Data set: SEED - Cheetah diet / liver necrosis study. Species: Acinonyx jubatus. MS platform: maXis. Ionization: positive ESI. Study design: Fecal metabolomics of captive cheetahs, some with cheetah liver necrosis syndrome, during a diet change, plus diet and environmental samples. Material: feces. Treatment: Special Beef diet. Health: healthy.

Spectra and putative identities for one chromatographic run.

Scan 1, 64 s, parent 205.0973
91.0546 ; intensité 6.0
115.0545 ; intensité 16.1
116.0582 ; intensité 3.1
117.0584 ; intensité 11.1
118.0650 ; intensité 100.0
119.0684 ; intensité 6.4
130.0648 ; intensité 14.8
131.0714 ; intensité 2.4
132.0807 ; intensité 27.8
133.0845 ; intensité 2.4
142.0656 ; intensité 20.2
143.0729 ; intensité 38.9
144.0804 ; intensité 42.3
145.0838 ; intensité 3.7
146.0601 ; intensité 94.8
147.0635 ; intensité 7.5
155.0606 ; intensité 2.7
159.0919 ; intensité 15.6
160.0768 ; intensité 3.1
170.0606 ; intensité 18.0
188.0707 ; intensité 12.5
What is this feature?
[M+H]+ of Tryptophan (C11H12N2O2); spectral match. NC(Cc1c[nH]c2ccccc12)C(=O)O.
Assigned peaks: 188.0707 = C11H10NO2+ (loss of NH3); 170.0606 = C11H8NO+ (loss of H2O + NH3); 159.0919 = C10H11N2+ tryptophan immonium; 146.0601 = C9H8NO+ (loss of C2H5NO); 144.0804 = C10H10N+ (loss of CH3NO2); 143.0729 = C10H9N+•; 142.0656 = C10H8N+ (loss of CH5NO2); 132.0807 = C9H10N+ (piece *Cc1c[nH]c2ccccc12); 130.0648 = C9H8N+ indolylmethyl (quinolinium); 118.0650 = C8H8N+ (piece *c1c[nH]c2ccccc12); 115.0545 = C9H7+ (loss of C2H6N2O2); 91.0546 = C7H7+

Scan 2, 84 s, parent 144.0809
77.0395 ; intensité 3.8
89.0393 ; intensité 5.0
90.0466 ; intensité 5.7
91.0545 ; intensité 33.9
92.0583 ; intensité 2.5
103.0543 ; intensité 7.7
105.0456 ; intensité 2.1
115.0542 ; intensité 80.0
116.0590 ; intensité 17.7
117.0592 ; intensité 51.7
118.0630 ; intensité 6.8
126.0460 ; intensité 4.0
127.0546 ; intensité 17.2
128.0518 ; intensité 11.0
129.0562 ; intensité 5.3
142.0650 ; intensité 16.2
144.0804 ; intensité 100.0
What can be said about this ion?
Ion formula C10H10N+; adduct and structure open.
Assigned peaks: 144.0804 = C10H10N+ (precursor); 127.0546 = C10H7+ (loss of NH3); 115.0542 = C9H7+ (loss of CH3N); 103.0543 = C8H7+ (loss of C2H3N); 91.0545 = C7H7+ (loss of C3H3N); 89.0393 = C7H5+ (loss of C3H5N); 77.0395 = C6H5+ (loss of C4H5N)

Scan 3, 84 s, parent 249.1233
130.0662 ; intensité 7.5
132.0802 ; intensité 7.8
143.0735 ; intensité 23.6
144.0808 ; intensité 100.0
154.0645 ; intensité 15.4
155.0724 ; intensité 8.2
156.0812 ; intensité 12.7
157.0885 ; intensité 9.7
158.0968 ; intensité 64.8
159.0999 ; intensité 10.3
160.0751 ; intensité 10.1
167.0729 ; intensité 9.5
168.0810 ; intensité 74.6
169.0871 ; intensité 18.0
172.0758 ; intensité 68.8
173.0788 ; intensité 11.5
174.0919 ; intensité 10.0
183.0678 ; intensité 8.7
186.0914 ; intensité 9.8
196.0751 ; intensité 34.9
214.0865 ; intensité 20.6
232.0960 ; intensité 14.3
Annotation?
Likely formula C13H16N2O3 ([M+H]+, ion C13H17N2O3+).
Assigned peaks: 214.0865 = C13H12NO2+ (loss of H2O + NH3); 196.0751 = C13H10NO+ (loss of 2 H2O + NH3); 186.0914 = C12H12NO+ (loss of CH5NO2); 174.0919 = C11H12NO+ (loss of C2H5NO2); 172.0758 = C11H10NO+ (loss of C2H7NO2); 168.0810 = C12H10N+ (loss of CH7NO3); 160.0751 = C10H10NO+ (loss of C3H7NO2); 158.0968 = C11H12N+ (loss of C2H5NO3); 156.0812 = C11H10N+ (loss of C2H7NO3); 154.0645 = C11H8N+ (loss of C2H9NO3); 144.0808 = C10H10N+; 143.0735 = C10H9N+•; 132.0802 = C9H10N+; 130.0662 = C9H8N+
Structure candidates for C13H16N2O3 [M+H]+, most likely first: 0.26 2-amino-3-[2-(2-hydroxyethyl)-1H-indol-3-yl]propanoic acid, NC(Cc1c(CCO)[nH]c2ccccc12)C(=O)O; 0.06 NC(CC12COCC1Nc1ccccc12)C(=O)O; 0.04 NC(CC12CCOC1Nc1ccccc12)C(=O)O; 0.04 NC(CC12OCCC1Nc1ccccc12)C(=O)O; 0.60 none of these

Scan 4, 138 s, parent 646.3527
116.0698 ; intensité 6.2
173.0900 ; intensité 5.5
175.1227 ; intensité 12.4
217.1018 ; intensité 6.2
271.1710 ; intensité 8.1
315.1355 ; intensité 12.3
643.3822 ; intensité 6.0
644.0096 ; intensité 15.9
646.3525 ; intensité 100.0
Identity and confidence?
No annotation.

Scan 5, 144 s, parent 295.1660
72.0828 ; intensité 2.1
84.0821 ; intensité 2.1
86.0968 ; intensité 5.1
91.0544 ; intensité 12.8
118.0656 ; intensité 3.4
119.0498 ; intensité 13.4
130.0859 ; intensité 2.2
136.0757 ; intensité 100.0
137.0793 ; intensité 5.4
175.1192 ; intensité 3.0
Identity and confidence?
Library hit: H-Tyr-Leu-OH; C15H22N2O4; [M+H]+; C(N)(Cc1ccc(O)cc1)C(=O)NC(CC(C)C)C(=O)O. Alternative with the same formula: H-Tyr-Ile-OH (CCC(C)C(NC(=O)C(N)Cc1ccc(O)cc1)C(=O)O).
Assigned peaks: 136.0757 = C8H10NO+; 130.0859 = C6H12NO2+; 119.0498 = C8H7O+; 91.0544 = C7H7+; 86.0968 = C5H12N+

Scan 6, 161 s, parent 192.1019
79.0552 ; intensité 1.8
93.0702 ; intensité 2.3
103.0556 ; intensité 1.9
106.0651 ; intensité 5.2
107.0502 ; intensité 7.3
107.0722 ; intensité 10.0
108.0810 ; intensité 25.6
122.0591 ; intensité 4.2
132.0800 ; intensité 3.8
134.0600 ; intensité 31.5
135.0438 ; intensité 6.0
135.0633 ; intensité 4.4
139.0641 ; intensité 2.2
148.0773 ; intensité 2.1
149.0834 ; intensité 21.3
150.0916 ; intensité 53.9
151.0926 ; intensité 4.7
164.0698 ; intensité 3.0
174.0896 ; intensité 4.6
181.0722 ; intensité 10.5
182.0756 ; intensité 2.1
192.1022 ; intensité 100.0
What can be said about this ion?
Ion formula C11H14NO2+; adduct and structure open.
Assigned peaks: 192.1022 = C11H14NO2+ (precursor); 164.0698 = C9H10NO2+ (loss of C2H4); 150.0916 = C9H12NO+ (loss of C2H2O); 149.0834 = C9H11NO+•; 135.0438 = C8H7O2+ (loss of C3H7N); 134.0600 = C8H8NO+ (loss of C3H6O); 132.0800 = C9H10N+ (loss of C2H4O2); 122.0591 = C7H8NO+ (loss of C4H6O); 108.0810 = C7H10N+ (loss of C4H4O2); 107.0722 = C7H9N+•; 106.0651 = C7H8N+ (loss of C4H6O2); 93.0702 = C7H9+ (loss of C4H5NO2)

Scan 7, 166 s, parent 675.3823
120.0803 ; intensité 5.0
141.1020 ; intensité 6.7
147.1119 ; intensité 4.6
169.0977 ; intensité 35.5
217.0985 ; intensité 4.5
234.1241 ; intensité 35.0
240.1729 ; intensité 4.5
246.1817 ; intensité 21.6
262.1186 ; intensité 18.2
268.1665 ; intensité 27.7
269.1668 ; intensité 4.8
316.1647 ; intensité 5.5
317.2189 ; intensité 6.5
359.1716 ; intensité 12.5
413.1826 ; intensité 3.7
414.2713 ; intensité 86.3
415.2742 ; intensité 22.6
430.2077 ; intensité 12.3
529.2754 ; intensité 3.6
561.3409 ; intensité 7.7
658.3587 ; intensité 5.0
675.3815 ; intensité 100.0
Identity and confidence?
Likely formula C32H50N8O8 ([M+H]+, ion C32H51N8O8+).
Assigned peaks: 675.3815 = C32H51N8O8+ (precursor); 658.3587 = C32H48N7O8+ (loss of NH3); 561.3409 = C28H45N6O6+; 414.2713 = C19H36N5O5+; 413.1826 = C21H25N4O5+; 359.1716 = C18H23N4O4+; 268.1665 = C13H22N3O3+; 262.1186 = C13H16N3O3+; 246.1817 = C11H24N3O3+; 234.1241 = C12H16N3O2+; 169.0977 = C8H13N2O2+; 141.1020 = C7H13N2O+; 120.0803 = C8H10N+
Structure candidates for C32H50N8O8 [M+H]+, most likely first: 0.22 CC(NC(=O)C1CCCN1C(=O)C(Cc1ccccc1)NC(=O)C(N)CC(N)=O)C(=O)NC(C(=O)NC(CCCCN)C(=O)O)C(C)C (in silico); 0.78 none of these

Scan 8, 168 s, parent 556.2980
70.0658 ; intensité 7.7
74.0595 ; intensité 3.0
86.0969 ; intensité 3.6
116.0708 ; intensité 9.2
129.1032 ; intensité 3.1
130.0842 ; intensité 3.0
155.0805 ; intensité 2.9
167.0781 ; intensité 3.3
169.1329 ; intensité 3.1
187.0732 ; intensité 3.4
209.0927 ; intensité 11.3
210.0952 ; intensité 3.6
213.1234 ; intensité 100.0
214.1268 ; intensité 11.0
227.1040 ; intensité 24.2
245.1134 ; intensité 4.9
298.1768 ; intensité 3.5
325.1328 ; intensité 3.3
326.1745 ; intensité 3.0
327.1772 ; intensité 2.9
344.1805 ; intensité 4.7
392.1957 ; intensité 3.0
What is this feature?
Likely formula C25H41N5O9 ([M+H]+, ion C25H42N5O9+).
Assigned peaks: 245.1134 = C10H17N2O5+; 213.1234 = C10H17N2O3+; 209.0927 = C10H13N2O3+; 116.0708 = C5H10NO2+; 70.0658 = C4H8N+
Structure candidates for C25H41N5O9 [M+H]+, most likely first: 0.21 CC(=O)NC(C(=O)NC(C(=O)NC(C(=O)N1CCCC1C(=O)N1CCCC1C(=O)O)C(C)C)C(C)O)C(C)O (in silico); 0.79 none of these

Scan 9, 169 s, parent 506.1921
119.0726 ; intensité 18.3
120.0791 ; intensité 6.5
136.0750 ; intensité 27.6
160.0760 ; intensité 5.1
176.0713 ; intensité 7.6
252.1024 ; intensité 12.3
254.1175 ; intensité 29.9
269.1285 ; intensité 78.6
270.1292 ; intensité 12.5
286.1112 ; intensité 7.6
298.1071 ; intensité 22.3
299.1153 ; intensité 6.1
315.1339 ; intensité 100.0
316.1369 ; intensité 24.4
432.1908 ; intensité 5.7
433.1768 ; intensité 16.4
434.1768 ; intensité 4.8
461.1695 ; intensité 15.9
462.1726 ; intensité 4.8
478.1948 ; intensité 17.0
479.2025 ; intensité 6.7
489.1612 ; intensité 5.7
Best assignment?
Likely formula C27H27N3O7 ([M+H]+, ion C27H28N3O7+).
Assigned peaks: 461.1695 = C26H25N2O6+ (loss of CH3NO); 433.1768 = C25H25N2O5+ (loss of C2H3NO2); 432.1908 = C25H26N3O4+ (loss of C2H2O3); 315.1339 = C17H19N2O4+; 298.1071 = C17H16NO4+; 269.1285 = C16H17N2O2+; 254.1175 = C16H16NO2+; 252.1024 = C16H14NO2+; 176.0713 = C10H10NO2+; 160.0760 = C10H10NO+; 136.0750 = C8H10NO+; 119.0726 = C8H9N+•
Structure candidates for C27H27N3O7 [M+H]+, most likely first: 0.14 NC1Cc2ccc(O)c(c2)Oc2ccc(cc2)CC(C(=O)O)NC(=O)C(Cc2ccc(O)cc2)NC1=O (in silico); 0.03 NC1Cc2ccc(cc2)Oc2cc(ccc2O)CC(C(=O)O)N=C(O)C(Cc2ccc(O)cc2)N=C1O (in silico); 0.83 none of these

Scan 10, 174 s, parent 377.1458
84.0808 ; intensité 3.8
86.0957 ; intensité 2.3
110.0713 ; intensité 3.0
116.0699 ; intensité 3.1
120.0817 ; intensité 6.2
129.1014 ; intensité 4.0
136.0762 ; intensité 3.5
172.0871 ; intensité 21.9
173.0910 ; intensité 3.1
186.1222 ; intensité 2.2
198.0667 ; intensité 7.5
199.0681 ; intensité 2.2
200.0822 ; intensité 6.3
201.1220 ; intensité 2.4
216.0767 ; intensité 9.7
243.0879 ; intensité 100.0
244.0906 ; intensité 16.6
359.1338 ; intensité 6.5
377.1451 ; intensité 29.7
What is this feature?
C17H20N4O6, seen as [M+H]+; assigned to Riboflavin, Cc1cc2nc3c(=O)[nH]c(=O)nc-3n(CC(O)C(O)C(O)CO)c2cc1C.
Assigned peaks: 377.1451 = C17H21N4O6+ (precursor); 243.0879 = C12H11N4O2+ (piece *n1c2nc(=O)[nH]c(=O)c-2nc2cc(C)c(C)cc21); 216.0767 = C11H10N3O2+; 200.0822 = C11H10N3O+; 198.0667 = C11H8N3O+; 172.0871 = C10H10N3+; 120.0817 = C8H10N+
Structure candidates for C17H20N4O6 [M+H]+, most likely first: 0.93 Riboflavin, Cc1cc2nc3c(=O)[nH]c(=O)nc-3n(CC(O)C(O)C(O)CO)c2cc1C; 0.07 none of these

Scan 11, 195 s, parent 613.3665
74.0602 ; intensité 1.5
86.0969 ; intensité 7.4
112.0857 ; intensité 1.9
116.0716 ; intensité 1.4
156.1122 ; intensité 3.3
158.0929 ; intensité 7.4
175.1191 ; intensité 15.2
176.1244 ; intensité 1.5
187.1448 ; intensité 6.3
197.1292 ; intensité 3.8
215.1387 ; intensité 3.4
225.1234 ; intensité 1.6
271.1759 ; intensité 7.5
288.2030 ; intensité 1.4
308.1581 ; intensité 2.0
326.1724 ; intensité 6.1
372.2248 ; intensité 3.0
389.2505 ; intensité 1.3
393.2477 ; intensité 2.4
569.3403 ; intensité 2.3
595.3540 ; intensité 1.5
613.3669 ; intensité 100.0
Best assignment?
Likely formula C27H48N8O8 ([M+H]+, ion C27H49N8O8+).
Assigned peaks: 613.3669 = C27H49N8O8+ (precursor); 569.3403 = C25H45N8O7+ (loss of C2H4O); 393.2477 = C19H37O8+; 389.2505 = C16H33N6O5+; 372.2248 = C16H30N5O5+; 288.2030 = C12H26N5O3+; 271.1759 = C12H23N4O3+; 225.1234 = C11H17N2O3+; 215.1387 = C10H19N2O3+; 197.1292 = C10H17N2O2+; 187.1448 = C9H19N2O2+; 175.1191 = C6H15N4O2+; 158.0929 = C6H12N3O2+; 116.0716 = C5H10NO2+; 86.0969 = C5H12N+; 74.0602 = C3H8NO+

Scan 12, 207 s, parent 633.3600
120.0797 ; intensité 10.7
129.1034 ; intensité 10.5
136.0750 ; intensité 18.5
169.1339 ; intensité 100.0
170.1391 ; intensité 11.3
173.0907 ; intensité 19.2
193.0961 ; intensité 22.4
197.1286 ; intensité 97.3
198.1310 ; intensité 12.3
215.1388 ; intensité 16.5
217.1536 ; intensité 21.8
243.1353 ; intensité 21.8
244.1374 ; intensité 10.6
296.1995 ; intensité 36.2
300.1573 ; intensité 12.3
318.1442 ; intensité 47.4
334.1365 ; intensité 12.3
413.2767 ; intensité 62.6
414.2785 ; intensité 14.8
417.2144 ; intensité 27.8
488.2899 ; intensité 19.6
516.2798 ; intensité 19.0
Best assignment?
Likely formula C31H48N6O8 ([M+H]+, ion C31H49N6O8+).
Assigned peaks: 417.2144 = C21H29N4O5+; 413.2767 = C20H37N4O5+; 334.1365 = C11H20N5O7+; 318.1442 = C16H20N3O4+; 243.1353 = C12H15N6+; 215.1388 = C10H19N2O3+; 197.1286 = C10H17N2O2+; 193.0961 = C8H11N5O+•; 169.1339 = C9H17N2O+; 136.0750 = C8H10NO+
Structure candidates for C31H48N6O8 [M+H]+, most likely first: 0.20 CC(C)C(NC(=O)C(NC(=O)C(NC(=O)C1CCCN1C(=O)C(Cc1ccc(O)cc1)NC(=O)CN)C(C)C)C(C)C)C(=O)O (in silico); 0.80 none of these

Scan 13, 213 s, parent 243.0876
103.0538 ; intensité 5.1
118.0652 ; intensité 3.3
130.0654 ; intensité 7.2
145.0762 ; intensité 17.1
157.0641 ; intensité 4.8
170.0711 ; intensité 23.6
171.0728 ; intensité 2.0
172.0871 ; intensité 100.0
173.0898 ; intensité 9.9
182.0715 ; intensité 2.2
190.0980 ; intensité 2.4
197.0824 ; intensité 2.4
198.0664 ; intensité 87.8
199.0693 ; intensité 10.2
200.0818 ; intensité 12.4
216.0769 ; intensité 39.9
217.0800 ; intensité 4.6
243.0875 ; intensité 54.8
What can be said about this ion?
Level 2: lumichrome | C12H10N4O2 | [M+H]+ | Cc1cc2nc3nc(O)nc(O)c3nc2cc1C.
Assigned peaks: 243.0875 = C12H11N4O2+ (precursor); 216.0769 = C11H10N3O2+ (loss of HCN); 200.0818 = C11H10N3O+ (loss of HNCO); 198.0664 = C11H8N3O+ (loss of CH3NO); 197.0824 = C11H9N4+ (loss of CH2O2); 182.0715 = C11H8N3+ (loss of CH3NO2); 172.0871 = C10H10N3+ (loss of C2HNO2); 170.0711 = C10H8N3+ (loss of C2H3NO2); 145.0762 = C9H9N2+ (loss of C3H2N2O2); 130.0654 = C9H8N+; 118.0652 = C8H8N+; 103.0538 = C8H7+

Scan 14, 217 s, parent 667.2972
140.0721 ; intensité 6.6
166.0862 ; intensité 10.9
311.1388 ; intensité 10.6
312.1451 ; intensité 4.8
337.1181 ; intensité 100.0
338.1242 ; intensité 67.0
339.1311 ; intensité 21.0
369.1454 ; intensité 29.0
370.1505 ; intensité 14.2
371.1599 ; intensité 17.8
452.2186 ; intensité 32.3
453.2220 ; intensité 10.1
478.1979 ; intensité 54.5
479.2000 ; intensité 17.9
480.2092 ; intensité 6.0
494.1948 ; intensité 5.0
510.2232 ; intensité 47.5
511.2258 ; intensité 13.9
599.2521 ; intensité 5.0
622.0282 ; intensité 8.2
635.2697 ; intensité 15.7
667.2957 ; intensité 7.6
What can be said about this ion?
Likely formula C34H42N4O10 ([M+H]+, ion C34H43N4O10+).
Assigned peaks: 667.2957 = C34H43N4O10+ (precursor); 635.2697 = C33H39N4O9+ (loss of CH4O); 599.2521 = C33H35N4O7+ (loss of CH8O3); 510.2232 = C27H32N3O7+; 494.1948 = C31H28NO5+; 478.1979 = C26H28N3O6+; 452.2186 = C25H30N3O5+; 371.1599 = C20H23N2O5+; 369.1454 = C20H21N2O5+; 339.1311 = C14H19N4O6+; 338.1242 = C16H20NO7+; 337.1181 = C19H17N2O4+; 311.1388 = C18H19N2O3+; 166.0862 = C9H12NO2+
Structure candidates for C34H42N4O10 [M+H]+, most likely first: 0.16 COC(=O)C1C(=O)c2c([nH]c(CC3NC(=O)C(C)=C3CCO)c2C)C1c1[nH]c(CC2NC(=O)C(C(O)CO)=C2C)c(C)c1CCC(=O)O (in silico); 0.84 none of these

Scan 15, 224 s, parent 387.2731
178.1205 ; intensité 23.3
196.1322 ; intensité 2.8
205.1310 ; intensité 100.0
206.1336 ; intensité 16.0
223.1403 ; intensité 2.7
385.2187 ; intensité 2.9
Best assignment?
Ion formula C20H36N4NaO2+; adduct and structure open.
Assigned peaks: 205.1310 = C10H18N2NaO+; 178.1205 = C9H17NNaO+

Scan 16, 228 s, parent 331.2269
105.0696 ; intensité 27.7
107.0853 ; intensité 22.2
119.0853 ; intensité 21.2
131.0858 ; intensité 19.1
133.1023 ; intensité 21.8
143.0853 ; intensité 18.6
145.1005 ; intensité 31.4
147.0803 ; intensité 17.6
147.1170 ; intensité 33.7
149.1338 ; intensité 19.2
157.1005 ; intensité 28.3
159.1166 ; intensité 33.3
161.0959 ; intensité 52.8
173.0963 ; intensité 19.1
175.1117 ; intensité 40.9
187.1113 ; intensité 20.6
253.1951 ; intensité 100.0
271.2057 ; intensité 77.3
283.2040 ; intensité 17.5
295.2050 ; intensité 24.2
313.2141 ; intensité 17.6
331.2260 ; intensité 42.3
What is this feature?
Ion formula C21H31O3+; adduct and structure open.
Assigned peaks: 331.2260 = C21H31O3+ (precursor); 295.2050 = C21H27O+ (loss of 2 H2O); 271.2057 = C19H27O+ (loss of C2H4O2); 253.1951 = C19H25+ (loss of C2H6O3); 187.1113 = C13H15O+; 175.1117 = C12H15O+; 173.0963 = C12H13O+; 161.0959 = C11H13O+; 159.1166 = C12H15+; 157.1005 = C12H13+; 147.1170 = C11H15+; 147.0803 = C10H11O+; 145.1005 = C11H13+; 143.0853 = C11H11+; 131.0858 = C10H11+; 119.0853 = C9H11+; 107.0853 = C8H11+; 105.0696 = C8H9+

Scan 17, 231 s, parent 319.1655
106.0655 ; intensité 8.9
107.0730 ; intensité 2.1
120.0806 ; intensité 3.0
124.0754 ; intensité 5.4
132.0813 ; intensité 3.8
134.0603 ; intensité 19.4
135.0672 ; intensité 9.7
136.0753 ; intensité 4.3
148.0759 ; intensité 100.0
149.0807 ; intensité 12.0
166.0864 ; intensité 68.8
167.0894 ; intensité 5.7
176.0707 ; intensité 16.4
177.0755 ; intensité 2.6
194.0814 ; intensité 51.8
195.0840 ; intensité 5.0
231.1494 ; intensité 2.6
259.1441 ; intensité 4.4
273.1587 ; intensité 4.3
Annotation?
Likely formula C17H22N2O4 ([M+H]+, ion C17H23N2O4+).
Assigned peaks: 259.1441 = C15H19N2O2+ (loss of C2H4O2); 194.0814 = C10H12NO3+; 176.0707 = C10H10NO2+; 166.0864 = C9H12NO2+; 148.0759 = C9H10NO+; 136.0753 = C8H10NO+; 134.0603 = C8H8NO+; 124.0754 = C7H10NO+; 106.0655 = C7H8N+

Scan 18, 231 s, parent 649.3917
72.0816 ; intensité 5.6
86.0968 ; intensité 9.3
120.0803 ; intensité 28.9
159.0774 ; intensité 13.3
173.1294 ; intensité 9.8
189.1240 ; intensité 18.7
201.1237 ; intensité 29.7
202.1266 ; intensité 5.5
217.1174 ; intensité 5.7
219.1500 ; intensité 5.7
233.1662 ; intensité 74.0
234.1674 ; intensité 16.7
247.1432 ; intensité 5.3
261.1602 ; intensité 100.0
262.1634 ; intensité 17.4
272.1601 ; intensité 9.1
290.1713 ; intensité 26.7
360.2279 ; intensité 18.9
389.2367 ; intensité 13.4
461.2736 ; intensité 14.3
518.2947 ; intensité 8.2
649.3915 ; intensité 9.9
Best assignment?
Likely formula C32H52N6O8 ([M+H]+, ion C32H53N6O8+).
Assigned peaks: 649.3915 = C32H53N6O8+ (precursor); 389.2367 = C12H33N6O8+; 360.2279 = C20H30N3O3+; 290.1713 = C12H24N3O5+; 272.1601 = C12H22N3O4+; 261.1602 = C15H21N2O2+; 219.1500 = C13H19N2O+; 201.1237 = C9H17N2O3+; 189.1240 = C8H17N2O3+; 173.1294 = C8H17N2O2+; 159.0774 = C6H11N2O3+; 120.0803 = C8H10N+; 86.0968 = C5H12N+; 72.0816 = C4H10N+

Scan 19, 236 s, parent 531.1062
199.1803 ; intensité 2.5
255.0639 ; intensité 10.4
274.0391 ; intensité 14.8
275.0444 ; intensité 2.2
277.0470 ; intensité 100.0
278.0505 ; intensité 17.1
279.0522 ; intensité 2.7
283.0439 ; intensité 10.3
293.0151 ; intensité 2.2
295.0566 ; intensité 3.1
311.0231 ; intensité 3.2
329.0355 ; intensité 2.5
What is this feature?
Ion formula C30H20NaO8+; adduct and structure open.
Assigned peaks: 277.0470 = C15H10NaO4+

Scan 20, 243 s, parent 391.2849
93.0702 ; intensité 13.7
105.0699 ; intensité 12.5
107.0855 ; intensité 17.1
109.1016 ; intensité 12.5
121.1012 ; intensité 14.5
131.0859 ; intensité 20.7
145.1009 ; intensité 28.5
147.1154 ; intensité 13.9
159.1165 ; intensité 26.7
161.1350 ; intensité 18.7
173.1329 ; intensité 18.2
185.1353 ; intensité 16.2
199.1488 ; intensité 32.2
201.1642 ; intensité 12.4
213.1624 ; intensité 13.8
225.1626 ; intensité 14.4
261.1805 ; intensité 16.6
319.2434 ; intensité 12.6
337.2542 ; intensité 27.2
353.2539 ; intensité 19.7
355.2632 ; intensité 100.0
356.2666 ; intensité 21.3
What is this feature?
Ion formula C24H39O4+; adduct and structure open.
Assigned peaks: 355.2632 = C24H35O2+ (loss of 2 H2O); 319.2434 = C24H31+ (loss of H8O4); 201.1642 = C15H21+; 199.1488 = C15H19+; 173.1329 = C13H17+; 159.1165 = C12H15+; 145.1009 = C11H13+; 131.0859 = C10H11+; 121.1012 = C9H13+; 109.1016 = C8H13+; 107.0855 = C8H11+; 105.0699 = C8H9+; 93.0702 = C7H9+

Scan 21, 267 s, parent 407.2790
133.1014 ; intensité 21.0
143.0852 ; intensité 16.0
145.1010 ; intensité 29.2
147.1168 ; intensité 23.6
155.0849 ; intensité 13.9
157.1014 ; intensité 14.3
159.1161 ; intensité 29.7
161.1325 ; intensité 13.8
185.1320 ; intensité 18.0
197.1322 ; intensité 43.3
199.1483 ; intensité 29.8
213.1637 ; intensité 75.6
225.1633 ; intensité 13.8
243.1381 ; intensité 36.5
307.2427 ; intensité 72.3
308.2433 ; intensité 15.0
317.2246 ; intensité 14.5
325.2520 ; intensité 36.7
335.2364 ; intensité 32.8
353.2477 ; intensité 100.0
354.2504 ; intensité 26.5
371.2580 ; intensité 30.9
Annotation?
[M+H]+, C24H38O5, C1CC(O)CC2CC(O)C3C(CC(=O)C4(C)C(C(C)CCC(=O)O)CCC34)C12C, 3-alpha-7-beta-12-keto [level 2].
Assigned peaks: 371.2580 = C24H35O3+ (loss of 2 H2O); 353.2477 = C24H33O2+ (loss of 3 H2O); 335.2364 = C24H31O+ (loss of H8O4); 325.2520 = C23H33O+ (loss of CH6O4); 307.2427 = C23H31+; 213.1637 = C16H21+; 199.1483 = C15H19+; 197.1322 = C15H17+; 185.1320 = C14H17+; 161.1325 = C12H17+; 159.1161 = C12H15+; 157.1014 = C12H13+; 147.1168 = C11H15+; 145.1010 = C11H13+; 143.0852 = C11H11+; 133.1014 = C10H13+

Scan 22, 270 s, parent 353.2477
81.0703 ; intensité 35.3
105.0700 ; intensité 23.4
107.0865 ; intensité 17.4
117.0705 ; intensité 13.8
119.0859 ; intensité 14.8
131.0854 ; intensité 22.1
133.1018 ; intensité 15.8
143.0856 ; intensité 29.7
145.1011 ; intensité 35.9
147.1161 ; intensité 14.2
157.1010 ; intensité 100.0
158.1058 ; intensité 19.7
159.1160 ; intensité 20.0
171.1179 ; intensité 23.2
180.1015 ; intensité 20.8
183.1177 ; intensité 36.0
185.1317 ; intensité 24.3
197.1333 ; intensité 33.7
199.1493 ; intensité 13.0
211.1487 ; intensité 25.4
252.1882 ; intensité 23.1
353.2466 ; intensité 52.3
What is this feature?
Ion formula C24H33O2+; adduct and structure open. May be an in-source fragment. Co-elutes with 21, which gives this ion as a fragment: possibly formed in the source.
Assigned peaks: 353.2466 = C24H33O2+ (precursor); 252.1882 = C19H24+•; 211.1487 = C16H19+; 197.1333 = C15H17+; 185.1317 = C14H17+; 183.1177 = C14H15+; 171.1179 = C13H15+; 159.1160 = C12H15+; 157.1010 = C12H13+; 147.1161 = C11H15+; 145.1011 = C11H13+; 143.0856 = C11H11+; 133.1018 = C10H13+; 131.0854 = C10H11+; 119.0859 = C9H11+; 117.0705 = C9H9+; 107.0865 = C8H11+; 105.0700 = C8H9+; 81.0703 = C6H9+

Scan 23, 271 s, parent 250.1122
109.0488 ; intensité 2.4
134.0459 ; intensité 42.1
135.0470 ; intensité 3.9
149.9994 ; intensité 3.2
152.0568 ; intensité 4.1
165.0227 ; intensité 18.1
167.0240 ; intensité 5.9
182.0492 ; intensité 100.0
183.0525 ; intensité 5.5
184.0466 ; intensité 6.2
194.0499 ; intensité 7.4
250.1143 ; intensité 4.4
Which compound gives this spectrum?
Likely formula C11H15N5S ([M+H]+, ion C11H16N5S+).
Assigned peaks: 250.1143 = C11H16N5S+ (precursor); 194.0499 = C7H8N5S+ (loss of C4H8); 182.0492 = C6H8N5S+ (loss of C5H8); 165.0227 = C6H5N4S+ (loss of C5H11N); 134.0459 = C5H4N5+
Structure candidates for C11H15N5S [M+H]+, most likely first: 0.34 N-(3-methylbut-2-enyl)-2-methylsulfanyl-7H-purin-6-amine, CSc1nc(NCC=C(C)C)c2[nH]cnc2n1; 0.66 none of these

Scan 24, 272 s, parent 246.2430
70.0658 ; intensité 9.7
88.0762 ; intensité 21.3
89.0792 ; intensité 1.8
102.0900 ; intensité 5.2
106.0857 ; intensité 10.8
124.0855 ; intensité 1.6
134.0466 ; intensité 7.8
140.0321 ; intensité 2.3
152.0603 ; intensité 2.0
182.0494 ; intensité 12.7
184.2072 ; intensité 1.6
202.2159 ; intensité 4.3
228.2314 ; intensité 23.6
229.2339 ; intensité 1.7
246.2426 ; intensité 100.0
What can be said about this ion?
Ion formula C14H32NO2+; adduct and structure open.
Assigned peaks: 246.2426 = C14H32NO2+ (precursor); 228.2314 = C14H30NO+ (loss of H2O); 202.2159 = C12H28NO+ (loss of C2H4O); 106.0857 = C4H12NO2+; 88.0762 = C4H10NO+; 70.0658 = C4H8N+
Structure candidates, most likely first: 0.43 2-[decyl(2-hydroxyethyl)amino]ethanol, CCCCCCCCCCN(CCO)CCO as [M+H]+; 0.12 Myristic acid, CCCCCCCCCCCCCC(=O)O as [M+NH4]+; 0.45 none of these

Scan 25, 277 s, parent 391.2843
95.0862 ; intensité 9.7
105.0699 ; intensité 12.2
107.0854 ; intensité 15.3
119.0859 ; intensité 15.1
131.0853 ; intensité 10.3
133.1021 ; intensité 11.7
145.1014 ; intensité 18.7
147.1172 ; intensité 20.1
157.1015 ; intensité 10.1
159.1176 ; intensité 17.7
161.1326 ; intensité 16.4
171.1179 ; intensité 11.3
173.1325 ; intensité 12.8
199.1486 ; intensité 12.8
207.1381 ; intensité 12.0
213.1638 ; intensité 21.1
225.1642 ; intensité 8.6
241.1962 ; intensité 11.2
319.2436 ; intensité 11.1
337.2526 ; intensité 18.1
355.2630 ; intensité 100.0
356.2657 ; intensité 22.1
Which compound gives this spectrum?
cholic acid, C24H40O5, [M+H-H2O]+, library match (level 2). SMILES CC(CCC(=O)O)C1CCC2C3C(O)CC4CC(O)CCC4(C)C3CC(O)C12C.
Assigned peaks: 355.2630 = C24H35O2+ (loss of 2 H2O); 337.2526 = C24H33O+ (loss of 3 H2O); 241.1962 = C18H25+; 213.1638 = C16H21+; 207.1381 = C13H19O2+; 199.1486 = C15H19+; 173.1325 = C13H17+; 171.1179 = C13H15+; 161.1326 = C12H17+; 159.1176 = C12H15+; 157.1015 = C12H13+; 147.1172 = C11H15+; 145.1014 = C11H13+; 133.1021 = C10H13+; 131.0853 = C10H11+; 119.0859 = C9H11+; 107.0854 = C8H11+; 105.0699 = C8H9+
